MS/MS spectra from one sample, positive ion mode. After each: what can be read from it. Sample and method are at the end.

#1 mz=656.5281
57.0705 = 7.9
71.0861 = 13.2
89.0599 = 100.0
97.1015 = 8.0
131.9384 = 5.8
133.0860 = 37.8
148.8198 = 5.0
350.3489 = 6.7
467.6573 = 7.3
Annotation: C34H74NO10+; most likely C34H70O10 as [M+NH4]+. No structure assigned. RT 11.8 min.
Ranked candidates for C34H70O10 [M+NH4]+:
0.51 CCCCCCCCCCCCCCCCOCCOCCOCCOCCOCCOCCOCCOCCOCCO
0.49 something else
Fragment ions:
m/z 97.1015 C7H13+
m/z 71.0861 C5H11+
m/z 57.0705 C4H9+

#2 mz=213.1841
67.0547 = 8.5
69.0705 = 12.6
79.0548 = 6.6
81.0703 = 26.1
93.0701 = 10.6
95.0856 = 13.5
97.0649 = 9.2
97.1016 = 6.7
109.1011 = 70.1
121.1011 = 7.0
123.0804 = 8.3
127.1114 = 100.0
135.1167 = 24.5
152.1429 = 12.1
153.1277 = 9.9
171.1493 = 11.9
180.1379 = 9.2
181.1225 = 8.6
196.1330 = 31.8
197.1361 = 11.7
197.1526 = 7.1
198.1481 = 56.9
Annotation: C13H25O2+; most likely C13H24O2 as [M+H]+. No structure assigned. RT 8.0 min.
Fragment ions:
m/z 197.1526 C12H21O2+ (loss of CH4)
m/z 153.1277 C10H17O+ (loss of C3H8O)
m/z 135.1167 C10H15+ (loss of C3H10O2)
m/z 127.1114 C8H15O+ (loss of C5H10O)
m/z 109.1011 C8H13+ (loss of C5H12O2)
m/z 97.1016 C7H13+ (loss of C6H12O2)
m/z 97.0649 C6H9O+ (loss of C7H16O)
m/z 95.0856 C7H11+ (loss of C6H14O2)
m/z 93.0701 C7H9+ (loss of C6H16O2)
m/z 81.0703 C6H9+ (loss of C7H16O2)
m/z 79.0548 C6H7+ (loss of C7H18O2)
m/z 69.0705 C5H9+ (loss of C8H16O2)
m/z 67.0547 C5H7+ (loss of C8H18O2)

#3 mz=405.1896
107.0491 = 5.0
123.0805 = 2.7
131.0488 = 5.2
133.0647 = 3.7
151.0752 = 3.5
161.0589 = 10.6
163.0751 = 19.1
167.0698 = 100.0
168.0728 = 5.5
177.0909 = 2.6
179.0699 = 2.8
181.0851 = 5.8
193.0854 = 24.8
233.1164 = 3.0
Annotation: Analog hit: Hexahydrocurcumin | COc1cc(CCC(=O)CC(O)CCc2ccc(O)c(OC)c2)ccc1O | [M+H]+ | delta +30.0106 | +CH2O. Likely C22H28O7, observed as [M+H]+. Treat the relationship as a lead only. RT 7.6 min.
Fragment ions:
m/z 193.0854 C11H13O3+
m/z 179.0699 C10H11O3+
m/z 177.0909 C11H13O2+
m/z 167.0698 C9H11O3+
m/z 163.0751 C10H11O2+
m/z 161.0589 C10H9O2+
m/z 131.0488 C9H7O+

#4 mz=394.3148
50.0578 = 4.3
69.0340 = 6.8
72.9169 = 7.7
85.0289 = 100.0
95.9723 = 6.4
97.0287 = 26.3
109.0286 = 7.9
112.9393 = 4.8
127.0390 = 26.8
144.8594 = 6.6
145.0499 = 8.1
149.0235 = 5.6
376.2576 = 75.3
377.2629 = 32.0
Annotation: C20H44NO6+; most likely C20H40O6 as [M+NH4]+. No structure assigned. RT 9.5 min.
Ranked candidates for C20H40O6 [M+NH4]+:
0.44 2-(hydroxymethyl)-6-tetradecoxyoxane-3,4,5-triol, CCCCCCCCCCCCCCOC1OC(CO)C(O)C(O)C1O
0.09 6-(hydroxymethyl)-3-tetradecoxyoxane-2,4,5-triol, CCCCCCCCCCCCCCOC1C(O)OC(CO)C(O)C1O
0.06 2-[(1R)-1,2-dihydroxyethyl]-5-tetradecoxyoxolane-3,4-diol, CCCCCCCCCCCCCCOC1OC(C(O)CO)C(O)C1O
0.06 6-(hydroxymethyl)-4-tetradecoxyoxane-2,3,5-triol, CCCCCCCCCCCCCCOC1C(O)C(O)OC(CO)C1O
0.05 2-(hydroxymethyl)-2-tetradecoxyoxane-3,4,5-triol, CCCCCCCCCCCCCCOC1(CO)OCC(O)C(O)C1O
0.30 something else
Fragment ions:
m/z 145.0499 C6H9O4+
m/z 127.0390 C6H7O3+
m/z 109.0286 C6H5O2+
m/z 97.0287 C5H5O2+
m/z 85.0289 C4H5O2+
m/z 69.0340 C4H5O+

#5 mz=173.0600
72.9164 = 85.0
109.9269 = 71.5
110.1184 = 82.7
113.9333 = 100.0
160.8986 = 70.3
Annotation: No confident match or formula. RT 12.7 min.

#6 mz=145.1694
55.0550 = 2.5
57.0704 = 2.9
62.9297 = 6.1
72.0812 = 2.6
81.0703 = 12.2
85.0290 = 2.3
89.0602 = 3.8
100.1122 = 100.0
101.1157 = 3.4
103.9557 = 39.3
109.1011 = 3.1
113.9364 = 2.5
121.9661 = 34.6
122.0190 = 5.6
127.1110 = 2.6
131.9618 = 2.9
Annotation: C8H21N2+; most likely C8H20N2 as [M+H]+. No structure assigned. RT 8.9 min.
Ranked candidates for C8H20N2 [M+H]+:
0.19 N,N'-diethylbutane-1,4-diamine, CCNCCCCNCC
0.81 something else
Fragment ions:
m/z 100.1122 C6H14N+ (loss of C2H7N)

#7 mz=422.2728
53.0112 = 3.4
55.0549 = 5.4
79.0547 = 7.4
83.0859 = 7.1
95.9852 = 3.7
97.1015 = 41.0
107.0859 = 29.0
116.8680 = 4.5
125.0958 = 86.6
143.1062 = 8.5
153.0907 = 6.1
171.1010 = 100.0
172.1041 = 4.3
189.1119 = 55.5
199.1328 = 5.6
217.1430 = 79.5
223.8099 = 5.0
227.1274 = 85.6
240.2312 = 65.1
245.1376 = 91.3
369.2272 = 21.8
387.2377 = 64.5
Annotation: The ion is C20H40NO8+. RT 8.4 min.
Fragment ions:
m/z 387.2377 C20H35O7+ (loss of H2O + NH3)
m/z 369.2272 C20H33O6+ (loss of 2 H2O + NH3)
m/z 245.1376 C12H21O5+ (loss of C8H19NO3)
m/z 240.2312 C15H30NO+ (loss of C5H10O7)
m/z 227.1274 C12H19O4+ (loss of C8H21NO4)
m/z 217.1430 C11H21O4+
m/z 199.1328 C11H19O3+
m/z 189.1119 C9H17O4+
m/z 171.1010 C9H15O3+
m/z 153.0907 C9H13O2+
m/z 143.1062 C8H15O2+
m/z 125.0958 C8H13O+
m/z 107.0859 C8H11+
m/z 97.1015 C7H13+
m/z 83.0859 C6H11+
m/z 79.0547 C6H7+
m/z 55.0549 C4H7+

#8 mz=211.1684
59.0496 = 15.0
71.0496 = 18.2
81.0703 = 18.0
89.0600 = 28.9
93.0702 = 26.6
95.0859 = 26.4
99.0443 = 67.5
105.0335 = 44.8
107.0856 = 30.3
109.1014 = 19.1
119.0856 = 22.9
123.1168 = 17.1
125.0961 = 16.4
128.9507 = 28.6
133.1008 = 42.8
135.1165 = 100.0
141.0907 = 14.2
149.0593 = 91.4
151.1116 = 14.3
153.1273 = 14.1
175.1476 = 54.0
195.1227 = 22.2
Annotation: C13H23O2+; most likely C13H22O2 as [M+H]+. No structure assigned. RT 8.4 min.
Fragment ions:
m/z 175.1476 C13H19+ (loss of 2 H2O)
m/z 153.1273 C10H17O+ (loss of C3H6O)
m/z 151.1116 C10H15O+ (loss of C3H8O)
m/z 141.0907 C8H13O2+ (loss of C5H10)
m/z 135.1165 C10H15+ (loss of C3H8O2)
m/z 133.1008 C10H13+ (loss of C3H10O2)
m/z 125.0961 C8H13O+ (loss of C5H10O)
m/z 123.1168 C9H15+ (loss of C4H8O2)
m/z 109.1014 C8H13+ (loss of C5H10O2)
m/z 107.0856 C8H11+ (loss of C5H12O2)
m/z 99.0443 C5H7O2+ (loss of C8H16)
m/z 95.0859 C7H11+ (loss of C6H12O2)
m/z 93.0702 C7H9+ (loss of C6H14O2)
m/z 81.0703 C6H9+ (loss of C7H14O2)
m/z 71.0496 C4H7O+ (loss of C9H16O)
m/z 59.0496 C3H7O+ (loss of C10H16O)

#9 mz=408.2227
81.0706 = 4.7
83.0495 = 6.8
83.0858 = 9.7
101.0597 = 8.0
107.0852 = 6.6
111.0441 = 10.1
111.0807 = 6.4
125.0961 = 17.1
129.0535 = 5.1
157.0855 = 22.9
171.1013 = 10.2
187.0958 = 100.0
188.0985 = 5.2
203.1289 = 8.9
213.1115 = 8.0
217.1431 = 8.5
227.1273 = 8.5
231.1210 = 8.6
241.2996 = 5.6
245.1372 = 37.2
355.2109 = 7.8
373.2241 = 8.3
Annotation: C18H34NO9+; most likely C18H30O9 as [M+NH4]+. No structure assigned. RT 8.2 min.
Fragment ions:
m/z 245.1372 C12H21O5+ (loss of C6H13NO4)
m/z 227.1273 C12H19O4+ (loss of C6H15NO5)
m/z 217.1431 C11H21O4+ (loss of C7H13NO5)
m/z 213.1115 C11H17O4+ (loss of C7H17NO5)
m/z 187.0958 C9H15O4+
m/z 171.1013 C9H15O3+
m/z 157.0855 C8H13O3+
m/z 129.0535 C6H9O3+
m/z 125.0961 C8H13O+
m/z 111.0807 C7H11O+
m/z 111.0441 C6H7O2+
m/z 107.0852 C8H11+
m/z 101.0597 C5H9O2+
m/z 83.0858 C6H11+
m/z 83.0495 C5H7O+
m/z 81.0706 C6H9+

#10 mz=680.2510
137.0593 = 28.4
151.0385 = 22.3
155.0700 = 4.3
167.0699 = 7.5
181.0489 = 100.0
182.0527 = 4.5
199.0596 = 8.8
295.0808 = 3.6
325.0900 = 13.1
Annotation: C32H42NO15+; most likely C32H38O15 as [M+NH4]+. No structure assigned. RT 7.6 min.
Fragment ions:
m/z 325.0900 C15H17O8+
m/z 199.0596 C9H11O5+
m/z 181.0489 C9H9O4+
m/z 167.0699 C9H11O3+
m/z 155.0700 C8H11O3+
m/z 151.0385 C8H7O3+
m/z 137.0593 C8H9O2+

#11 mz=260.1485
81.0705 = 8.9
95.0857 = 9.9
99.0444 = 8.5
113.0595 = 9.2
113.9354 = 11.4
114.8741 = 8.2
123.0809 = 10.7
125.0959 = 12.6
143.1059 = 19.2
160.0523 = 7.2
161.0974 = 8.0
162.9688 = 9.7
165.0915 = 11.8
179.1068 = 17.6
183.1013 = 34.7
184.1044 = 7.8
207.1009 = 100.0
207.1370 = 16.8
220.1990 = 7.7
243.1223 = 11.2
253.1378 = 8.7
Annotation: C12H22NO5+; most likely C12H18O5 as [M+NH4]+. No structure assigned. RT 7.7 min.
Fragment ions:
m/z 243.1223 C12H19O5+ (loss of NH3)
m/z 207.1009 C12H15O3+ (loss of 2 H2O + NH3)
m/z 183.1013 C10H15O3+ (loss of C2H7NO2)
m/z 179.1068 C11H15O2+ (loss of CH7NO3)
m/z 165.0915 C10H13O2+ (loss of C2H9NO3)
m/z 143.1059 C8H15O2+ (loss of C4H7NO3)
m/z 125.0959 C8H13O+ (loss of C4H9NO4)
m/z 123.0809 C8H11O+ (loss of C4H11NO4)
m/z 113.0595 C6H9O2+ (loss of C6H13NO3)
m/z 99.0444 C5H7O2+ (loss of C7H15NO3)
m/z 95.0857 C7H11+ (loss of C5H11NO5)
m/z 81.0705 C6H9+ (loss of C6H13NO5)

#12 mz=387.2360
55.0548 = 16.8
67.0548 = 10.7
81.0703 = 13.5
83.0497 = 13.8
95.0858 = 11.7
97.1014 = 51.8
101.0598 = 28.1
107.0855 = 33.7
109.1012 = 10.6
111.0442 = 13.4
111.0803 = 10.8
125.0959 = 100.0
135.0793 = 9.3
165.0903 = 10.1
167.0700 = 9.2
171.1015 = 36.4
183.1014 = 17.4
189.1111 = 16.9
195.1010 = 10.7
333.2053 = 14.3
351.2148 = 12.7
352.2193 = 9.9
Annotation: The ion is C20H35O7+. RT 8.3 min.
Fragment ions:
m/z 351.2148 C20H31O5+ (loss of 2 H2O)
m/z 333.2053 C20H29O4+ (loss of 3 H2O)
m/z 195.1010 C11H15O3+ (loss of C9H20O4)
m/z 189.1111 C9H17O4+ (loss of C11H18O3)
m/z 183.1014 C10H15O3+
m/z 171.1015 C9H15O3+
m/z 167.0700 C9H11O3+
m/z 165.0903 C10H13O2+
m/z 135.0793 C9H11O+
m/z 125.0959 C8H13O+
m/z 111.0803 C7H11O+
m/z 111.0442 C6H7O2+
m/z 109.1012 C8H13+
m/z 107.0855 C8H11+
m/z 101.0598 C5H9O2+
m/z 97.1014 C7H13+
m/z 95.0858 C7H11+
m/z 83.0497 C5H7O+
m/z 81.0703 C6H9+
m/z 67.0548 C5H7+
m/z 55.0548 C4H7+

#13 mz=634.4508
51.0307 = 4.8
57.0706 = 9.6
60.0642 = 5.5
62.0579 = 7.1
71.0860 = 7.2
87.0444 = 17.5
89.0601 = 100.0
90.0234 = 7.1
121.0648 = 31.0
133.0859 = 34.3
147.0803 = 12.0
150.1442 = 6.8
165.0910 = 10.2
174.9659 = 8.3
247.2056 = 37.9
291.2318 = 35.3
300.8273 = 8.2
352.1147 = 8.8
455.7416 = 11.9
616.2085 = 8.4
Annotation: The ion is C33H64NO10+. Likely class: Phenol ethers. RT 9.7 min.
Fragment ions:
m/z 291.2318 C19H31O2+
m/z 247.2056 C17H27O+
m/z 165.0910 C10H13O2+
m/z 147.0803 C10H11O+
m/z 133.0859 C6H13O3+
m/z 121.0648 C8H9O+
m/z 89.0601 C4H9O2+
m/z 87.0444 C4H7O2+
m/z 71.0860 C5H11+
m/z 57.0706 C4H9+

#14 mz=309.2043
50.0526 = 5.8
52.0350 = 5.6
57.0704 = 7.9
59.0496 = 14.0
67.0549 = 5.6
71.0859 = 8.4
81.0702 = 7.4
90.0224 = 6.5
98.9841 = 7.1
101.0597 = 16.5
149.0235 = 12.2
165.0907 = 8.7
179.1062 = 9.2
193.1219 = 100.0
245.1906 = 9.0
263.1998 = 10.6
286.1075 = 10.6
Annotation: Best ion formula, uncertain: C18H29O4+. RT 9.7 min.
Fragment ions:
m/z 263.1998 C17H27O2+ (loss of CH2O2)
m/z 245.1906 C17H25O+ (loss of CH2O2 + H2O)
m/z 193.1219 C12H17O2+ (loss of C6H12O2)
m/z 179.1062 C11H15O2+ (loss of C7H14O2)
m/z 165.0907 C10H13O2+ (loss of C8H16O2)
m/z 149.0235 C8H5O3+ (loss of C10H24O)
m/z 101.0597 C5H9O2+
m/z 81.0702 C6H9+
m/z 71.0859 C5H11+
m/z 67.0549 C5H7+
m/z 59.0496 C3H7O+
m/z 57.0704 C4H9+

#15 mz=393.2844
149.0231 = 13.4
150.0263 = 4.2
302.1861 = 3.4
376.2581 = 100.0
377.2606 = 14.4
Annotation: Best ion formula, uncertain: C21H37N4O3+. RT 9.3 min.
Ranked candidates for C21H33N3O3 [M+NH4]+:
0.25 CC(C)(C)C(=O)Nc1cc(NC(=O)C(C)(C)C)cc(NC(=O)C(C)(C)C)c1
0.75 something else
Fragment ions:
m/z 376.2581 C21H34N3O3+ (loss of NH3)
m/z 149.0231 C8H5O3+

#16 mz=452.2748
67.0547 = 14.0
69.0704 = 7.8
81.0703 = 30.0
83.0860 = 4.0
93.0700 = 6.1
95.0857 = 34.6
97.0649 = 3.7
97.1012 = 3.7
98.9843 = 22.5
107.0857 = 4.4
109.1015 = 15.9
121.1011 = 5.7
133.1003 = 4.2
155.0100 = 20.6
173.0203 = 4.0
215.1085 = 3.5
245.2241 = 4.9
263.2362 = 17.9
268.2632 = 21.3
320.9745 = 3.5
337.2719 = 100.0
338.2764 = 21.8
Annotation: The ion is C21H43NO7P+. RT 8.8 min.
Fragment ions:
m/z 268.2632 C17H34NO+ (loss of C4H9O6P)
m/z 263.2362 C18H31O+ (loss of C3H12NO6P)
m/z 173.0203 C3H10O6P+
m/z 155.0100 C3H8O5P+
m/z 133.1003 C10H13+
m/z 121.1011 C9H13+
m/z 109.1015 C8H13+
m/z 107.0857 C8H11+
m/z 98.9843 H4O4P+
m/z 95.0857 C7H11+
m/z 93.0700 C7H9+
m/z 83.0860 C6H11+
m/z 81.0703 C6H9+
m/z 69.0704 C5H9+
m/z 67.0547 C5H7+

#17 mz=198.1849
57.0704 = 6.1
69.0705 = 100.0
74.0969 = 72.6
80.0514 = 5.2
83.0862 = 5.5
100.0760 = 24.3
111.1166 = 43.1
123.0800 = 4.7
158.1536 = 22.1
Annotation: The ion is C12H24NO+. RT 13.9 min.
Fragment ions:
m/z 158.1536 C9H20NO+ (loss of C3H4)
m/z 111.1166 C8H15+ (loss of C4H9NO)
m/z 100.0760 C5H10NO+ (loss of C7H14)
m/z 83.0862 C6H11+ (loss of C6H13NO)
m/z 74.0969 C4H12N+ (loss of C8H12O)
m/z 69.0705 C5H9+ (loss of C7H15NO)
m/z 57.0704 C4H9+ (loss of C8H15NO)

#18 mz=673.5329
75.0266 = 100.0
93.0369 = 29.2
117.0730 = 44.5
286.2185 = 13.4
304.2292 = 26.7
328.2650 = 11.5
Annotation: Not annotated. RT 10.6 min.

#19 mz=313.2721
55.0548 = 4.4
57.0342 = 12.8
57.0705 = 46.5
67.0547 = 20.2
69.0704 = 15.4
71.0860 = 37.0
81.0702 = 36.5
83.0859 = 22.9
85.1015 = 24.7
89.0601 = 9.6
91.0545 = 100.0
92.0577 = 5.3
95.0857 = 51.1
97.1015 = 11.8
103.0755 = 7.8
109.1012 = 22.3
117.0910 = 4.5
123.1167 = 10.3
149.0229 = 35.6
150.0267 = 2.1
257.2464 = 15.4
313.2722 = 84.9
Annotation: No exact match. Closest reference: MG 14:0 ([M+H-H2O]+ 285.2424), shifted by +28.0313 (+C2H4). Ion formula C19H37O3+. Most simply C2H4 more (chain two carbons longer, or two methyls), position undetermined. The link is tentative. RT 11.4 min.
Fragment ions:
m/z 313.2722 C19H37O3+ precursor
m/z 257.2464 C16H33O2+ (loss of C3H4O)
m/z 123.1167 C9H15+ (loss of C10H22O3)
m/z 117.0910 C6H13O2+ (loss of C13H24O)
m/z 109.1012 C8H13+
m/z 103.0755 C5H11O2+
m/z 97.1015 C7H13+
m/z 95.0857 C7H11+
m/z 85.1015 C6H13+
m/z 83.0859 C6H11+
m/z 81.0702 C6H9+
m/z 71.0860 C5H11+
m/z 69.0704 C5H9+
m/z 67.0547 C5H7+
m/z 57.0705 C4H9+
m/z 57.0342 C3H5O+
m/z 55.0548 C4H7+

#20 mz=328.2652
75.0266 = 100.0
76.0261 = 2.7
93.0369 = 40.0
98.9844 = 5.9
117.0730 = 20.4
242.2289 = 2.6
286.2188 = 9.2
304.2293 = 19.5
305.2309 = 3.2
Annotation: Formula C19H37NOS ([M+H]+), rings plus double bonds: 2. No structure assigned. RT 10.2 min.
Fragment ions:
m/z 286.2188 C16H32NOS+ (loss of C3H6)
m/z 117.0730 C6H13S+
m/z 93.0369 C3H9OS+
m/z 75.0266 C3H7S+

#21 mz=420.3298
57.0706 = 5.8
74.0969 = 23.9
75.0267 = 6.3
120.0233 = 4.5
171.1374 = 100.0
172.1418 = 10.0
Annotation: The ion is C22H46NO6+. RT 11.0 min.
Fragment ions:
m/z 171.1374 C10H19O2+
m/z 57.0706 C4H9+

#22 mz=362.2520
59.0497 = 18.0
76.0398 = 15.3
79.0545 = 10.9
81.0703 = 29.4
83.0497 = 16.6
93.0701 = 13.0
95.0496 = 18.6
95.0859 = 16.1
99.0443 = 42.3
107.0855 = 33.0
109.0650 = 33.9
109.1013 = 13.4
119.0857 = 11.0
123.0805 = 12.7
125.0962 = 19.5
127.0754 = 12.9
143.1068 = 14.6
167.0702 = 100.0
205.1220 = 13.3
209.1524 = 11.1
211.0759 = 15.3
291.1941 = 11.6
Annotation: C18H36NO6+; most likely C18H32O6 as [M+NH4]+. No structure assigned. RT 7.9 min.
Fragment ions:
m/z 291.1941 C18H27O3+ (loss of H9NO3)
m/z 167.0702 C9H11O3+ (loss of C9H25NO3)
m/z 143.1068 C8H15O2+
m/z 127.0754 C7H11O2+
m/z 125.0962 C8H13O+
m/z 123.0805 C8H11O+
m/z 119.0857 C9H11+
m/z 109.1013 C8H13+
m/z 109.0650 C7H9O+
m/z 107.0855 C8H11+
m/z 99.0443 C5H7O2+
m/z 95.0859 C7H11+
m/z 95.0496 C6H7O+
m/z 93.0701 C7H9+
m/z 83.0497 C5H7O+
m/z 81.0703 C6H9+
m/z 79.0545 C6H7+
m/z 59.0497 C3H7O+

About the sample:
Organisms in the study include: Bacteria, Fungi
Mass spectrometer: Q Exactive Plus
This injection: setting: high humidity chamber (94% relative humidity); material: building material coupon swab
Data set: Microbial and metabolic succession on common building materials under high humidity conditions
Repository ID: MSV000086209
